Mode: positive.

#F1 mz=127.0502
54.0342 11 C3H4N+ (C2H3NO2 lost)
56.0498 14 C3H6N+ (C2HNO2 lost)
69.0337 10
81.0335 10
82.0287 17 C4H4NO+ (CH3NO lost)
84.0444 79 C4H6NO+ (HNCO lost)
109.0285 12
109.0397 82 C5H5N2O+ (H2O lost)
110.0237 278 C5H4NO2+ (NH3 lost)
127.0502 999 precursor
Result: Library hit: Thymine; C5H6N2O2; [M+H]+; Oc1ncc(C)c(O)n1. Class: Organoheterocyclic compounds / Diazines. Retention 143 s. CE 30.

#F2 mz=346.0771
95.0128 291 C5H3O2+
104.0342 323 C3H6NO3+
110.0237 573 C5H4NO2+
170.0449 999 C7H8NO4+ (C6H8O6 lost)
176.0345 215 C9H6NO3+ (C4H10O7 lost)
179.0338 403 C9H7O4+ (C4H9NO6 lost)
182.0450 347 C8H8NO4+ (C5H8O6 lost)
194.0450 356 C9H8NO4+ (C4H8O6 lost)
198.0400 350 C8H8NO5+ (C5H8O5 lost)
210.0396 434 C9H8NO5+ (C4H8O5 lost)
212.0557 203 C9H10NO5+ (C4H6O5 lost)
250.0349 288 C11H8NO6+ (C2H8O4 lost)
254.0659 556 C11H12NO6+ (C2H4O4 lost)
256.0452 215 C10H10NO7+ (C3H6O3 lost)
270.0609 815 C11H12NO7+ (C2H4O3 lost)
282.0604 305 C12H12NO7+ (CH2O2 + H2O lost)
328.0663 999 C13H14NO9+ (H2O lost)
346.0775 459 precursor
Result: The ion is C13H16NO10+. Retention 143 s. CE 30.

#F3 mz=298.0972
61.0109 53 C2H5S+
97.0286 27 C5H5O2+
136.0618 999 C5H6N5+ protonated adenine
145.0318 39 C6H9O2S+ (C5H7N5O lost)
163.0424 31 C6H11O3S+ (C5H5N5 lost)
298.0968 136 precursor
Result: Putatively 5'-methylthioadenosine (C11H15N5O3S, [M+H]+): CSCC1OC(n2cnc3c(N)ncnc32)C(O)C1O Stereochemistry is not determined. Class: 5-deoxyribonucleosides. Retention 143 s. CE 30.

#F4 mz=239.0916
91.0543 99 C7H7+ (C5H8O5 lost)
95.0492 377 C6H7O+ (C6H8O4 lost)
105.0447 23
109.0648 33
119.0492 461 C8H7O+ (C4H8O4 lost)
137.0598 45 C8H9O2+ (C4H6O3 lost)
139.0753 38
147.0441 999 C9H7O2+ (C3H8O3 lost)
151.0754 45 C9H11O2+ (C3H4O3 lost)
179.0703 259 C10H11O3+ (C2H4O2 lost)
239.0912 45 precursor
Result: The ion is C12H15O5+. Retention 143 s. CE 30.

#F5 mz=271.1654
70.0653 144 C4H8N+
86.0965 78 C5H12N+ (C8H11NO4 lost)
95.0129 29
109.1014 21
116.0707 999 C5H10NO2+ (C8H13NO2 lost)
128.1071 221 C7H14NO+ (C6H9NO3 lost)
156.1020 44 C8H14NO2+ (C5H9NO2 lost)
Result: Likely formula C13H22N2O4 ([M+H]+, ion C13H23N2O4+). Likely class: Carboxylic acids and derivatives. Retention 144 s. CE 30.
Candidates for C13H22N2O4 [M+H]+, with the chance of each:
- 0.10 CC(=O)NC(CC(C)C)C(=O)N1CCCC1C(=O)O
- 0.07 CCC(C)C(NC(C)=O)C(=O)N1CCCC1C(=O)O (in silico)
- 0.83 other

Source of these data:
Sample origin: Arabidopsis thaliana
Instrument: Thermo Q Exactive HF hybrid Orbitrap
Material: plant tissue
Method: HILIC amide, positive mode
Title: Arabidopsis Nit1 knockout metabolomics
